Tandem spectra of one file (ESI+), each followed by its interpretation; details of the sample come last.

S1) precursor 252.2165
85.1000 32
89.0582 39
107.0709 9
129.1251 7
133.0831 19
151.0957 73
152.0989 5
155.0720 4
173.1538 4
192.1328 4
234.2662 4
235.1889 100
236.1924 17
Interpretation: Ion formula C12H30NO4+; adduct and structure open. This ion alone may not settle the call. RT = 251 s.
Assigned peaks: 85.1000: C6H13+; 107.0709: C4H11O3+; 151.0957: C6H15O4+; 235.1889: C12H27O4+ (loss of NH3)

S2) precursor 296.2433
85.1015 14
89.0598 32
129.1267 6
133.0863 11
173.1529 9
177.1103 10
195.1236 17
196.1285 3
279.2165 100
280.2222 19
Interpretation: Ion formula C14H34NO5+; adduct and structure open. This ion alone may not settle the call. RT = 256 s.
Assigned peaks: 85.1015: C6H13+; 89.0598: C4H9O2+; 129.1267: C8H17O+; 279.2165: C14H31O5+ (loss of NH3)

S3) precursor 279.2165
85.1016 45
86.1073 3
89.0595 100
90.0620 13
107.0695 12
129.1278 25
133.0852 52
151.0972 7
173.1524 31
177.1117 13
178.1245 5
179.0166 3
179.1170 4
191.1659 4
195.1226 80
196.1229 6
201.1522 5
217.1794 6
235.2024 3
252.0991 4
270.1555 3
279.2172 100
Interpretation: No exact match. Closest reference: Tetraethyleneglycol monobutyl ether, CCCCOCCOCCOCCOCCO ([M+H]+ 251.1853), shifted by +28.0313 (+C2H4). So [M+H]+ of C14H30O5. The scaffold is a hypothesis. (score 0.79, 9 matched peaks) Co-elutes with S2, which gives this ion as a fragment: possibly formed in the source. RT = 255 s.
Assigned peaks: 85.1016: C6H13+; 89.0595: C4H9O2+; 107.0695: C4H11O3+; 129.1278: C8H17O+; 151.0972: C6H15O4+; 173.1524: C10H21O2+; 195.1226: C8H19O5+ (loss of C6H12); 279.2172: C14H31O5+ (precursor)

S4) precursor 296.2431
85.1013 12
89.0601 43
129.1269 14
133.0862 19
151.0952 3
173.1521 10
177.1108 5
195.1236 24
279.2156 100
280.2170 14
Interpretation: C14H34NO5+; most likely C14H30O5 as [M+NH4]+. No structure assigned. Class: Organooxygen compounds. RT = 257 s.
Assigned peaks: 85.1013: C6H13+; 89.0601: C4H9O2+; 129.1269: C8H17O+; 279.2156: C14H31O5+ (loss of NH3)
Candidates for C14H30O5 [M+NH4]+, with the chance of each: 2-[2-[2-(2-hexoxyethoxy)ethoxy]ethoxy]ethanol, CCCCCCOCCOCCOCCOCCO (in silico) (12%); 2-[2-[2-[2-(4-methylpentoxy)ethoxy]ethoxy]ethoxy]ethanol, CC(C)CCCOCCOCCOCCOCCO (5%); 2-[2-[2-[2-(3-methylpentoxy)ethoxy]ethoxy]ethoxy]ethanol, CCC(C)CCOCCOCCOCCOCCO (4%); other (79%)

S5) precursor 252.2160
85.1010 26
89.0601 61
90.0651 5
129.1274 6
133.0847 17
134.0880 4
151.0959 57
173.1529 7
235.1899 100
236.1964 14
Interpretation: C12H30NO4+; most likely C12H26O4 as [M+NH4]+. No structure assigned. RT = 250 s.
Assigned peaks: 85.1010: C6H13+; 89.0601: C4H9O2+; 129.1274: C8H17O+; 151.0959: C6H15O4+; 173.1529: C10H21O2+ (loss of C2H9NO2); 235.1899: C12H27O4+ (loss of NH3)
Candidates for C12H26O4 [M+NH4]+, with the chance of each: 2-[2-(2-hexoxyethoxy)ethoxy]ethanol, CCCCCCOCCOCCOCCO (30%); 2-[2-[2-(4-methylpentoxy)ethoxy]ethoxy]ethanol, CC(C)CCCOCCOCCOCCO (4%); other (66%)

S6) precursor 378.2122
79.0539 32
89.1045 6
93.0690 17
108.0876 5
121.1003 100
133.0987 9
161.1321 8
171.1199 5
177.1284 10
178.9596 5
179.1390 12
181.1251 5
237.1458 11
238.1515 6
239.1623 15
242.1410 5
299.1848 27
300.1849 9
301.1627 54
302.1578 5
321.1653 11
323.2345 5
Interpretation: C17H32NO8+; most likely C17H28O8 as [M+NH4]+. No structure assigned. Class: Carboxylic acids and derivatives. RT = 276 s.
Assigned peaks: 79.0539: C6H7+; 93.0690: C7H9+; 121.1003: C9H13+; 161.1321: C12H17+; 239.1623: C14H23O3+; 299.1848: C16H27O5+ (loss of CH5NO3); 301.1627: C15H25O6+ (loss of C2H7NO2); 302.1578: C14H24NO6+ (loss of C3H8O2)
Candidates for C17H28O8 [M+NH4]+, with the chance of each: [5-acetyloxy-3,3-bis(2-acetyloxyethyl)pentyl] acetate, CC(=O)OCCC(CCOC(C)=O)(CCOC(C)=O)CCOC(C)=O (14%); 4,6,8-triacetyloxynonan-2-yl acetate, CC(=O)OC(C)CC(CC(CC(C)OC(C)=O)OC(C)=O)OC(C)=O (11%); [(2R,3R,4R,5S)-3,4,5-triacetyloxynonan-2-yl] acetate, CCCCC(OC(C)=O)C(OC(C)=O)C(OC(C)=O)C(C)OC(C)=O (6%); CC(=O)OCC(CCCCCC(COC(C)=O)OC(C)=O)OC(C)=O (in silico) (3%); other (66%)

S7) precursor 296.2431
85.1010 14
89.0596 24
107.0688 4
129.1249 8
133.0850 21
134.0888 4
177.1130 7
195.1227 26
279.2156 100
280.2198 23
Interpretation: C14H34NO5+; most likely C14H30O5 as [M+NH4]+. No structure assigned. RT = 255 s.
Assigned peaks: 85.1010: C6H13+; 89.0596: C4H9O2+; 195.1227: C8H19O5+; 279.2156: C14H31O5+ (loss of NH3)
Candidates for C14H30O5 [M+NH4]+, with the chance of each: 2-[2-[2-(2-hexoxyethoxy)ethoxy]ethoxy]ethanol, CCCCCCOCCOCCOCCOCCO (in silico) (12%); 2-[2-[2-[2-(4-methylpentoxy)ethoxy]ethoxy]ethoxy]ethanol, CC(C)CCCOCCOCCOCCOCCO (5%); 2-[2-[2-[2-(3-methylpentoxy)ethoxy]ethoxy]ethoxy]ethanol, CCC(C)CCOCCOCCOCCOCCO (4%); other (79%)

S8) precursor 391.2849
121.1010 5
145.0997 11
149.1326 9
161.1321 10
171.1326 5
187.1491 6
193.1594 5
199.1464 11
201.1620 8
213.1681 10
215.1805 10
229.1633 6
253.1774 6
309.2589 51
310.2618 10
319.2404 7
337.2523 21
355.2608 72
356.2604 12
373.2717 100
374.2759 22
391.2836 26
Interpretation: [M+H]+ of C24H38O4. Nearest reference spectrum 12-Ketolithocholic acid, C12(C)CCC(O)CC1CCC1C2CC(=O)C2(C)C(C(C)CCC(=O)O)CCC12; the fit is partial, so an isomer is as likely. (Lipids and lipid-like molecules / Steroids and steroid derivatives). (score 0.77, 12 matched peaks). RT = 303 s.
Assigned peaks: 149.1326: C11H17+; 161.1321: C12H17+; 199.1464: C15H19+; 309.2589: C23H33+ (loss of CH6O4); 319.2404: C24H31+ (loss of H8O4); 337.2523: C24H33O+ (loss of 3 H2O); 355.2608: C24H35O2+ (loss of 2 H2O); 373.2717: C24H37O3+ (loss of H2O); 391.2836: C24H39O4+ (precursor)

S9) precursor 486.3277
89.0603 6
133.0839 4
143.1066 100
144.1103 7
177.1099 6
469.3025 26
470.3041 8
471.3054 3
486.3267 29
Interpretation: C22H48NO10+; most likely C22H44O10 as [M+NH4]+. No structure assigned. RT = 254 s.
Assigned peaks: 89.0603: C4H9O2+; 143.1066: C8H15O2+; 469.3025: C22H45O10+ (loss of NH3); 486.3267: C22H48NO10+ (precursor)
Candidates for C22H44O10 [M+NH4]+, with the chance of each: CCCCCC(=O)OCCOCCOCCOCCOCCOCCOCCOCCO (45%); other (55%)

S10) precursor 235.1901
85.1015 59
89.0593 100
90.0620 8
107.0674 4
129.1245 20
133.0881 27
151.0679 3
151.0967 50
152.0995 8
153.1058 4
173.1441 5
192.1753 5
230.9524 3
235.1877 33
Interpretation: Ion formula C12H27O4+; adduct and structure open. This ion alone may not settle the call. RT = 249 s.
Assigned peaks: 85.1015: C6H13+; 89.0593: C4H9O2+; 151.0967: C6H15O4+ (loss of C6H12); 235.1877: C12H27O4+ (precursor)

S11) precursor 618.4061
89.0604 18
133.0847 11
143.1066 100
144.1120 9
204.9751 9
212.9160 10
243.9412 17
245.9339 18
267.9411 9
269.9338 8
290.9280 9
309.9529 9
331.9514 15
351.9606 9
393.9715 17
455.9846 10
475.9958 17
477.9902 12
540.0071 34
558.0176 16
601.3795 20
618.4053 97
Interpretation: C28H60NO13+; most likely C28H56O13 as [M+NH4]+. No structure assigned. RT = 260 s.
Assigned peaks: 89.0604: C4H9O2+; 143.1066: C8H15O2+; 601.3795: C28H57O13+ (loss of NH3); 618.4053: C28H60NO13+ (precursor)
Candidates for C28H56O13 [M+NH4]+, with the chance of each: CCCCCC(=O)OCCOCCOCCOCCOCCOCCOCCOCCOCCOCCOCCO (50%); CCC(C)(C)C(=O)OCCOCCOCCOCCOCCOCCOCCOCCOCCOCCOCCO (10%); other (40%)

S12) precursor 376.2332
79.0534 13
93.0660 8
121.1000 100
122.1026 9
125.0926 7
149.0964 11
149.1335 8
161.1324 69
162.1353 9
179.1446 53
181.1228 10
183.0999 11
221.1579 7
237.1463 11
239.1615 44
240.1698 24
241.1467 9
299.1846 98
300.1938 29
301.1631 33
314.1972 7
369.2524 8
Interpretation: C18H34NO7+; most likely C18H30O7 as [M+NH4]+. No structure assigned. RT = 278 s.
Assigned peaks: 79.0534: C6H7+; 121.1000: C9H13+; 149.0964: C10H13O+; 161.1324: C12H17+; 181.1228: C11H17O2+; 299.1846: C16H27O5+ (loss of C2H7NO2); 301.1631: C15H25O6+ (loss of C3H9NO); 314.1972: C16H28NO5+ (loss of C2H6O2)

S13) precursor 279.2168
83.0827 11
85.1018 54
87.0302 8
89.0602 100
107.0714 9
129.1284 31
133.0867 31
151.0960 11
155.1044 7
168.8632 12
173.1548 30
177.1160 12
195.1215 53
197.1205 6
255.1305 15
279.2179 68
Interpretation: Ion formula C14H31O5+; adduct and structure open. This ion alone may not settle the call. RT = 254 s.
Assigned peaks: 85.1018: C6H13+; 89.0602: C4H9O2+; 151.0960: C6H15O4+; 195.1215: C8H19O5+ (loss of C6H12); 279.2179: C14H31O5+ (precursor)

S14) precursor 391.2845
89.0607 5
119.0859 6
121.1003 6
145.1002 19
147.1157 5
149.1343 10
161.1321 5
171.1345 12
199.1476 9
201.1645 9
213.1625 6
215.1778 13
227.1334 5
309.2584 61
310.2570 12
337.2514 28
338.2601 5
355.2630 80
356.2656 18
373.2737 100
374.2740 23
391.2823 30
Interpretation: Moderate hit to 12-Ketolithocholic acid, CC(CCC(=O)O)C1CCC2C3CCC4CC(O)CCC4(C)C3CC(=O)C12C; C24H38O4 as [M+H]+. The formula is firmer than the structure. Class: Steroids and steroid derivatives. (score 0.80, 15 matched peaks). RT = 302 s.
Assigned peaks: 145.1002: C11H13+; 161.1321: C12H17+; 199.1476: C15H19+; 201.1645: C15H21+; 213.1625: C16H21+; 215.1778: C16H23+; 309.2584: C23H33+ (loss of CH6O4); 337.2514: C24H33O+ (loss of 3 H2O); 355.2630: C24H35O2+ (loss of 2 H2O); 373.2737: C24H37O3+ (loss of H2O); 391.2823: C24H39O4+ (precursor)

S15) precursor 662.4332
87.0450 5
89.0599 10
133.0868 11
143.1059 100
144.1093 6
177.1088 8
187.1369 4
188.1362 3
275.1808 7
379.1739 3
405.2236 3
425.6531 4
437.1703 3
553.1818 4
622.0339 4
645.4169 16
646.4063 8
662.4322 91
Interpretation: Ion formula C30H64NO14+; adduct and structure open. RT = 262 s.
Assigned peaks: 89.0599: C4H9O2+; 143.1059: C8H15O2+; 662.4322: C30H64NO14+ (precursor)

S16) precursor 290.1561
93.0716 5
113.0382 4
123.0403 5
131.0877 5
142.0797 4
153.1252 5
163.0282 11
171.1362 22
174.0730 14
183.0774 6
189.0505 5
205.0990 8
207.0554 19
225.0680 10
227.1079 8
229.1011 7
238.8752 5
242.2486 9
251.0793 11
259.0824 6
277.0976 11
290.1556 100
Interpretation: No confident match or formula. RT = 297 s

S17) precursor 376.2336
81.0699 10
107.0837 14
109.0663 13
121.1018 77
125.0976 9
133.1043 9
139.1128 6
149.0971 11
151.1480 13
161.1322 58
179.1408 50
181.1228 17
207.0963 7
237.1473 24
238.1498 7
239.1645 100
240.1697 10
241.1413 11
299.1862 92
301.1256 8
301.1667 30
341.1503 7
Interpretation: C18H34NO7+; most likely C18H30O7 as [M+NH4]+. No structure assigned. RT = 278 s.
Assigned peaks: 81.0699: C6H9+; 121.1018: C9H13+; 151.1480: C11H19+; 161.1322: C12H17+; 181.1228: C11H17O2+; 239.1645: C14H23O3+; 299.1862: C16H27O5+ (loss of C2H7NO2)

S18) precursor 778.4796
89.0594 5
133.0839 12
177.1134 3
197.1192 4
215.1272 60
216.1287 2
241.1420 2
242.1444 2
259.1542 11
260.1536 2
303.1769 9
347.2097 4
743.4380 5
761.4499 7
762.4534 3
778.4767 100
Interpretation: C35H72NO17+; most likely C35H68O17 as [M+NH4]+. No structure assigned. RT = 239 s.
Assigned peaks: 89.0594: C4H9O2+; 215.1272: C11H19O4+; 259.1542: C13H23O5+; 743.4380: C35H67O16+ (loss of H2O + NH3); 761.4499: C35H69O17+ (loss of NH3); 778.4767: C35H72NO17+ (precursor)
Candidates for C35H68O17 [M+NH4]+, with the chance of each: O=C(O)CCCCCCCC(=O)OCCOCCOCCOCCOCCOCCOCCOCCOCCOCCOCCOCCOCCO (in silico) (22%); other (78%)

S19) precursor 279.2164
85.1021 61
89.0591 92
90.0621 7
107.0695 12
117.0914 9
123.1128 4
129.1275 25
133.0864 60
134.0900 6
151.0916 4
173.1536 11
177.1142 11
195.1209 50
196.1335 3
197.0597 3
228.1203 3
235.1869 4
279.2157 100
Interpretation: Ion formula C14H31O5+; adduct and structure open. This ion alone may not settle the call. RT = 255 s.
Assigned peaks: 89.0591: C4H9O2+; 107.0695: C4H11O3+; 117.0914: C6H13O2+; 129.1275: C8H17O+; 173.1536: C10H21O2+; 279.2157: C14H31O5+ (precursor)

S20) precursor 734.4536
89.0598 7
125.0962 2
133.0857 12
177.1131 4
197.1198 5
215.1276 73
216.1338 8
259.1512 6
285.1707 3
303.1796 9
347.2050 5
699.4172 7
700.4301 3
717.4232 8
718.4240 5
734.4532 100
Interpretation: C33H68NO16+; most likely C33H64O16 as [M+NH4]+. No structure assigned. RT = 237 s.
Assigned peaks: 89.0598: C4H9O2+; 215.1276: C11H19O4+; 303.1796: C15H27O6+; 347.2050: C17H31O7+; 699.4172: C33H63O15+ (loss of H2O + NH3); 717.4232: C33H65O16+ (loss of NH3); 718.4240: C32H64NO16+ (loss of CH4); 734.4532: C33H68NO16+ (precursor)
Candidates for C33H64O16 [M+NH4]+, with the chance of each: O=C(O)CCCCCCCC(=O)OCCOCCOCCOCCOCCOCCOCCOCCOCCOCCOCCOCCO (in silico) (19%); other (81%)

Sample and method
Sample origin: Homo sapiens
Acquired on: maXis
Study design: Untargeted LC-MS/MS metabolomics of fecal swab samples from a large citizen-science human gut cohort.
Clinical group: unhealthy (not otherwise specified)
Extract: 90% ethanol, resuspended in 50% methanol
Material: feces
Data set: AmericanGut3K dataset
Repository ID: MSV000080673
